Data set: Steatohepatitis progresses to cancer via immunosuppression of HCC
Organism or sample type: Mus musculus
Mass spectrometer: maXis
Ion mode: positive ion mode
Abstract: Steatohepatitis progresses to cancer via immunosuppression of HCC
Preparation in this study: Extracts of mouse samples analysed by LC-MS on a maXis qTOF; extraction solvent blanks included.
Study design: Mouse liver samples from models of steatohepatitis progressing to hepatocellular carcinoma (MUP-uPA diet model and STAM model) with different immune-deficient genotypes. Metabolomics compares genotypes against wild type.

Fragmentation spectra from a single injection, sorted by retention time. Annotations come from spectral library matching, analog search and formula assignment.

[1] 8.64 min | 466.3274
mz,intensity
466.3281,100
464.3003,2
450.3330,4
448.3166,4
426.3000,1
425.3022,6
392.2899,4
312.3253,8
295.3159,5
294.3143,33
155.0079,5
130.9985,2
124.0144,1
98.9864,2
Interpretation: Ion C23H49NO6P+, likely [M+H]+ of C23H48NO6P; structure open. Likely class: Glycerophospholipids. Estimated probability 0.93.
Possible structures for C23H48NO6P [M+H]+ (probability): 0.09 CCCCCCCCC=CCCCCCCCCNCCOP(=O)(O)OCC(O)CO (in silico); 0.91 not listed
Peak assignments: m/z 294.3143 C20H40N+; m/z 312.3253 C20H42NO+; m/z 392.2899 C20H43NO4P+; m/z 425.3022 C21H46O6P+; m/z 426.3000 C20H45NO6P+; m/z 448.3166 C23H47NO5P+; m/z 466.3281 C23H49NO6P+ (precursor)

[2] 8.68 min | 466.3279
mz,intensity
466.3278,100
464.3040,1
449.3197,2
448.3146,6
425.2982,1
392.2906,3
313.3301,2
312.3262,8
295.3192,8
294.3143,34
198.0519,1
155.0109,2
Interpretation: Ion C23H49NO6P+, likely [M+H]+ of C23H48NO6P; structure open. Likely class: Glycerophospholipids. Estimated probability 0.97.
Possible structures for C23H48NO6P [M+H]+ (probability): 0.09 CCCCCCCCC=CCCCCCCCCNCCOP(=O)(O)OCC(O)CO (in silico); 0.91 not listed
Peak assignments: m/z 155.0109 C3H8O5P+; m/z 198.0519 C5H13NO5P+; m/z 294.3143 C20H40N+; m/z 312.3262 C20H42NO+; m/z 392.2906 C20H43NO4P+; m/z 466.3278 C23H49NO6P+ (precursor)

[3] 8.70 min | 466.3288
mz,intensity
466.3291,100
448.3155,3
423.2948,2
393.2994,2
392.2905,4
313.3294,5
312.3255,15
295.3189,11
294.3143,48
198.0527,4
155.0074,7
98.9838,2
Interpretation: Ion C23H49NO6P+, likely [M+H]+ of C23H48NO6P; structure open. Likely class: Glycerophospholipids. Estimated probability 0.96.
Possible structures for C23H48NO6P [M+H]+ (probability): 0.09 CCCCCCCCC=CCCCCCCCCNCCOP(=O)(O)OCC(O)CO (in silico); 0.91 not listed
Peak assignments: m/z 198.0527 C5H13NO5P+; m/z 294.3143 C20H40N+; m/z 312.3255 C20H42NO+; m/z 392.2905 C20H43NO4P+; m/z 448.3155 C23H47NO5P+; m/z 466.3291 C23H49NO6P+ (precursor)

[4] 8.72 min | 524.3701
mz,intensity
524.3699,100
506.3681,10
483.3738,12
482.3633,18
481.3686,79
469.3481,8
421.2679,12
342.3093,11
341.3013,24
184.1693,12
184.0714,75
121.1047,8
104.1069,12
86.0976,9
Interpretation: Lipid: LPC 18:0 (C26H54NO7P, [M+H]+). The spectrum gives chain length, not branching or attachment site.
Peak assignments: m/z 104.1069 C5H14NO+; m/z 184.1693 C11H22NO+; m/z 482.3633 C24H53NO6P+; m/z 524.3699 C26H55NO7P+ (precursor)

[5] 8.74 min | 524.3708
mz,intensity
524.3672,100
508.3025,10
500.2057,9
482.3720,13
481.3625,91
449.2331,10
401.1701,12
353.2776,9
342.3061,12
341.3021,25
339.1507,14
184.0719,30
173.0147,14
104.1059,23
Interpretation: lysophosphatidylcholine; LPC 18:0; C26H54NO7P; [M+H]+.
Peak assignments: m/z 104.1059 C5H14NO+; m/z 184.0719 C5H15NO4P+; m/z 481.3625 C25H54O6P+; m/z 524.3672 C26H55NO7P+ (precursor)

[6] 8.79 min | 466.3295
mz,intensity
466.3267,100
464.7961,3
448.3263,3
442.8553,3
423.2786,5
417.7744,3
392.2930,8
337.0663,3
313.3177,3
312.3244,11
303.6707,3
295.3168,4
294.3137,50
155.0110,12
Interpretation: Ion formula C23H49NO6P+; adduct and structure open. Likely class: Glycerophospholipids. Estimated probability 0.93.
Peak assignments: m/z 155.0110 C3H8O5P+; m/z 294.3137 C20H40N+; m/z 312.3244 C20H42NO+; m/z 392.2930 C20H43NO4P+; m/z 466.3267 C23H49NO6P+ (precursor)

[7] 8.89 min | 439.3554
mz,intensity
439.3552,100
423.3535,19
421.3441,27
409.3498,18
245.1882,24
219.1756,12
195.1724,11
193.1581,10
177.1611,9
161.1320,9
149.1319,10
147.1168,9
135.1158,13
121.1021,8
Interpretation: Ion formula C30H47O2+; adduct and structure open. Estimated probability 1.00.
Peak assignments: m/z 121.1021 C9H13+; m/z 135.1158 C10H15+; m/z 147.1168 C11H15+; m/z 149.1319 C11H17+; m/z 161.1320 C12H17+; m/z 193.1581 C13H21O+; m/z 219.1756 C15H23O+; m/z 245.1882 C17H25O+; m/z 421.3441 C30H45O+; m/z 439.3552 C30H47O2+ (precursor)

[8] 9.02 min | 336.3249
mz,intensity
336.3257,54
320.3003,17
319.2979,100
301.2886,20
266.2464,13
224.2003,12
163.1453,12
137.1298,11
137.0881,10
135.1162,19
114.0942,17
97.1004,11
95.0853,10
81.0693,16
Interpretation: Ion formula C22H42NO+; adduct and structure open. Estimated probability 0.97.
Peak assignments: m/z 81.0693 C6H9+; m/z 95.0853 C7H11+; m/z 97.1004 C7H13+; m/z 135.1162 C10H15+; m/z 224.2003 C14H26NO+; m/z 266.2464 C17H32NO+; m/z 301.2886 C22H37+; m/z 319.2979 C22H39O+; m/z 336.3257 C22H42NO+ (precursor)

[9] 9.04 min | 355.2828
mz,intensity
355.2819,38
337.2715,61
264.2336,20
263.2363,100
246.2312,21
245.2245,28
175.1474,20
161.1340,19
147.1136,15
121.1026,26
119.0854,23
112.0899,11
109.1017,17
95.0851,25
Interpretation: C21H38O4, [M+H]+: MG 18:2 or an isomer (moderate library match). Belongs to monoacylglycerol.
Peak assignments: m/z 95.0851 C7H11+; m/z 109.1017 C8H13+; m/z 119.0854 C9H11+; m/z 175.1474 C13H19+; m/z 245.2245 C18H29+; m/z 263.2363 C18H31O+; m/z 337.2715 C21H37O3+; m/z 355.2819 C21H39O4+ (precursor)

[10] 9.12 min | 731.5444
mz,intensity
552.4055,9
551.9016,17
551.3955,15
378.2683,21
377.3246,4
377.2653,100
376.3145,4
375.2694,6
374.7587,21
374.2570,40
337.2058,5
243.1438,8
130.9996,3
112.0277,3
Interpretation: Ion formula C42H76NaO8+; adduct and structure open. Estimated probability 0.99.
Peak assignments: m/z 375.2694 C27H35O+; m/z 377.2653 C21H38NaO4+; m/z 551.3955 C32H55O7+

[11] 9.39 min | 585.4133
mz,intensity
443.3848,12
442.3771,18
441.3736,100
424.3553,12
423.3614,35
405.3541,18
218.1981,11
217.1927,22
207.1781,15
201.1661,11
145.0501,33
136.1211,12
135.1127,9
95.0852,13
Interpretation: Ion formula C36H57O6+; adduct and structure open. Estimated probability 0.90.
Peak assignments: m/z 95.0852 C7H11+; m/z 145.0501 C6H9O4+; m/z 423.3614 C30H47O+; m/z 441.3736 C30H49O2+; m/z 443.3848 C30H51O2+

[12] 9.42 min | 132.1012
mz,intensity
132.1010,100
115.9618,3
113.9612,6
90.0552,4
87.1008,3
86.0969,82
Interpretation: Ion C6H14NO2+, likely [M+H]+ of C6H13NO2; structure open. Likely class: Carboxylic acids and derivatives. Estimated probability 0.99.
Possible structures for C6H13NO2 [M+H]+ (probability): 0.50 Leucine, CC(C)CC(N)C(=O)O; 0.04 2-(propylamino)propanoic acid, CCCNC(C)C(=O)O; 0.04 2-(propan-2-ylamino)propanoic acid, CC(C)NC(C)C(=O)O; 0.42 not listed
Peak assignments: m/z 86.0969 C5H12N+; m/z 90.0552 C3H8NO2+; m/z 132.1010 C6H14NO2+ (precursor)

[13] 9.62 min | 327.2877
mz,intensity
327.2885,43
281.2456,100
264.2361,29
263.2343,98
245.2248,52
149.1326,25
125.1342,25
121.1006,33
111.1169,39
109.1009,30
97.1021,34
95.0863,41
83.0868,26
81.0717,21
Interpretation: Ion formula C20H39O3+; adduct and structure open. Likely class: Fatty Acyls. Estimated probability 0.94.
Peak assignments: m/z 95.0863 C7H11+; m/z 97.1021 C7H13+; m/z 109.1009 C8H13+; m/z 111.1169 C8H15+; m/z 121.1006 C9H13+; m/z 149.1326 C11H17+; m/z 245.2248 C18H29+; m/z 281.2456 C18H33O2+; m/z 327.2885 C20H39O3+ (precursor)

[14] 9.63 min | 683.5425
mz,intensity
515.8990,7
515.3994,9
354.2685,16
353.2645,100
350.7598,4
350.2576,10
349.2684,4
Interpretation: Ion formula C38H76NaO8+; adduct and structure open. Estimated probability 0.99.
Peak assignments: m/z 353.2645 C19H38NaO4+

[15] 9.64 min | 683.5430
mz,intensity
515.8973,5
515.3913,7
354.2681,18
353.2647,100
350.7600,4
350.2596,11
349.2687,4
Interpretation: Ion formula C38H76NaO8+; adduct and structure open. Estimated probability 0.99.
Peak assignments: m/z 353.2647 C19H38NaO4+

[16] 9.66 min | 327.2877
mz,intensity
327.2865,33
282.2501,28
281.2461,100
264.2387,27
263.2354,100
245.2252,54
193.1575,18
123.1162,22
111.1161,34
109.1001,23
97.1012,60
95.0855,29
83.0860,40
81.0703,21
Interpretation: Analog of FA 18:2 ethyl ester; mass difference +18.0106, +H2O. Ion formula C20H39O3+. Probably water added: a hydrated form, or a less dehydrated ion of the same compound; the site is not known. The scaffold is a hypothesis.
Peak assignments: m/z 81.0703 C6H9+; m/z 83.0860 C6H11+; m/z 95.0855 C7H11+; m/z 97.1012 C7H13+; m/z 109.1001 C8H13+; m/z 111.1161 C8H15+; m/z 123.1162 C9H15+; m/z 245.2252 C18H29+; m/z 263.2354 C18H31O+; m/z 281.2461 C18H33O2+; m/z 327.2865 C20H39O3+ (precursor)

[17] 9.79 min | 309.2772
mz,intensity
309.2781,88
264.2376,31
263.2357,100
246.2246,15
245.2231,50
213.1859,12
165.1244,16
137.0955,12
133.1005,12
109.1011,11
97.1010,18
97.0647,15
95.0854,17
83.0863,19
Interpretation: Ion formula C20H37O2+; adduct and structure open. Likely class: Fatty Acyls. Estimated probability 1.00.
Peak assignments: m/z 83.0863 C6H11+; m/z 95.0854 C7H11+; m/z 97.0647 C6H9O+; m/z 97.1010 C7H13+; m/z 109.1011 C8H13+; m/z 133.1005 C10H13+; m/z 137.0955 C9H13O+; m/z 213.1859 C13H25O2+; m/z 263.2357 C18H31O+; m/z 309.2781 C20H37O2+ (precursor)

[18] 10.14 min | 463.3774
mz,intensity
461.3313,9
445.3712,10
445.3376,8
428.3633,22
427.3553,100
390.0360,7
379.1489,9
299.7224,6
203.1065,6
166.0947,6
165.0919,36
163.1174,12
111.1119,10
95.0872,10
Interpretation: Ion formula C29H51O4+; adduct and structure open. Estimated probability 0.95.
Peak assignments: m/z 165.0919 C10H13O2+; m/z 203.1065 C13H15O2+; m/z 427.3553 C29H47O2+; m/z 428.3633 C29H48O2+•

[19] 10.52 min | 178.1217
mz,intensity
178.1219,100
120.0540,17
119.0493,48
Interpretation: Ion formula C11H16NO+; adduct and structure open. Estimated probability 0.97.
Peak assignments: m/z 119.0493 C8H7O+; m/z 178.1219 C11H16NO+ (precursor)

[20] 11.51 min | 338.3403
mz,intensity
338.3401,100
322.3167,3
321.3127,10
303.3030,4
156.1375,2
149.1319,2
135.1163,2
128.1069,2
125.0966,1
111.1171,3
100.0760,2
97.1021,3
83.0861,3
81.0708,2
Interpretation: FA 22:1 amide, C22H43NO, [M+H]+ (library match). The chain is known only by its carbons and double bonds. Class: fatty acid amide.
Peak assignments: m/z 81.0708 C6H9+; m/z 83.0861 C6H11+; m/z 97.1021 C7H13+; m/z 100.0760 C5H10NO+; m/z 111.1171 C8H15+; m/z 125.0966 C8H13O+; m/z 128.1069 C7H14NO+; m/z 135.1163 C10H15+; m/z 149.1319 C11H17+; m/z 156.1375 C9H18NO+; m/z 303.3030 C22H39+; m/z 321.3127 C22H41O+; m/z 338.3401 C22H44NO+ (precursor)
